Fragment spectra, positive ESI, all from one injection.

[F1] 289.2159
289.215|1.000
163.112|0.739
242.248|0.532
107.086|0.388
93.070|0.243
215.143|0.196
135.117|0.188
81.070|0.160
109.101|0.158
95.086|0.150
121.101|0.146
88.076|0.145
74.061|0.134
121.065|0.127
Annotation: Ion formula C19H29O2+; adduct and structure open. RT 424 s.
Peak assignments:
- 81.070 C6H9+
- 93.070 C7H9+
- 95.086 C7H11+
- 107.086 C8H11+
- 109.101 C8H13+
- 121.065 C8H9O+
- 163.112 C11H15O+
- 215.143 C15H19O+
- 289.215 C19H29O2+ (precursor)

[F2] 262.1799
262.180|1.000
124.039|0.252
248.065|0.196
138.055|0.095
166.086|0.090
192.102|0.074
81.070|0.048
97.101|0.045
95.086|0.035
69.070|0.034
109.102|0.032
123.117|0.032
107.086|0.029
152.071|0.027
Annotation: Likely formula C16H23NO2 ([M+H]+, ion C16H24NO2+). RT 426 s.
Structure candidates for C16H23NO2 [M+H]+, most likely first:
- deoxy-PF1140, CC1CC(C)C2c3c(ccnc3O)OC(C)C2(C)C1: 19%
- C=CC1(C)CC(C)CC(C)C1c1c(O)cc[nH]c1=O: 13%
- Hypocrellutin B, CC1CC(C)C2c3c(cc[nH]c3=O)OC(C)(C1)C2C: 8%
- CCC1CC(CC)C2C3CC(c4c(O)[nH]c(O)c43)C12: 4%
- none of these: 56%
Peak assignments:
- 69.070 C5H9+
- 81.070 C6H9+
- 95.086 C7H11+
- 97.101 C7H13+
- 107.086 C8H11+
- 109.102 C8H13+
- 123.117 C9H15+
- 124.039 C6H6NO2+
- 138.055 C7H8NO2+
- 152.071 C8H10NO2+
- 166.086 C9H12NO2+
- 192.102 C11H14NO2+
- 262.180 C16H24NO2+ (precursor)

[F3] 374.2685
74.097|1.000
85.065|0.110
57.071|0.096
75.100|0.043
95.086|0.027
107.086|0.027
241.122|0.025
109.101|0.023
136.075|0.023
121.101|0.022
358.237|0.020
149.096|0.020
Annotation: Ion formula C23H36NO3+; adduct and structure open. RT 424 s.
Peak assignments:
- 57.071 C4H9+
- 74.097 C4H12N+
- 85.065 C5H9O+

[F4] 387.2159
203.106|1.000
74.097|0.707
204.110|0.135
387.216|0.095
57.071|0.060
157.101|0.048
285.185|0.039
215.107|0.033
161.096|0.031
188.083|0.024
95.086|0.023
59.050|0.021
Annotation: Likely formula C23H30O5 ([M+H]+, ion C23H31O5+). RT 422 s.
Peak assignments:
- 57.071 C4H9+
- 157.101 C12H13+
- 203.106 C13H15O2+
- 387.216 C23H31O5+ (precursor)

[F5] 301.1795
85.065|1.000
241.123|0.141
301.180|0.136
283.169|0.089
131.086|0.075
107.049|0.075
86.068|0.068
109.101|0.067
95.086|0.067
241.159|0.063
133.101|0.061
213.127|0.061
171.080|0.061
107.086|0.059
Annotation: Ion formula C19H25O3+; adduct and structure open. RT 424 s.
Peak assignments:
- 85.065 C5H9O+
- 95.086 C7H11+
- 107.049 C7H7O+
- 107.086 C8H11+
- 109.101 C8H13+
- 171.080 C12H11O+
- 213.127 C15H17O+
- 241.123 C16H17O2+
- 241.159 C17H21O+
- 283.169 C19H23O2+
- 301.180 C19H25O3+ (precursor)

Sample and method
Source given for the study: environmental samples
Instrument: Q Exactive HF
Preparation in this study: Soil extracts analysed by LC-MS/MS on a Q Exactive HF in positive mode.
Material: forest soil
Setting: forest
Method: positive mode LC-MS/MS, Q Exactive HF
Dataset: Tuebingen Forest Soil Meta-Metabolome
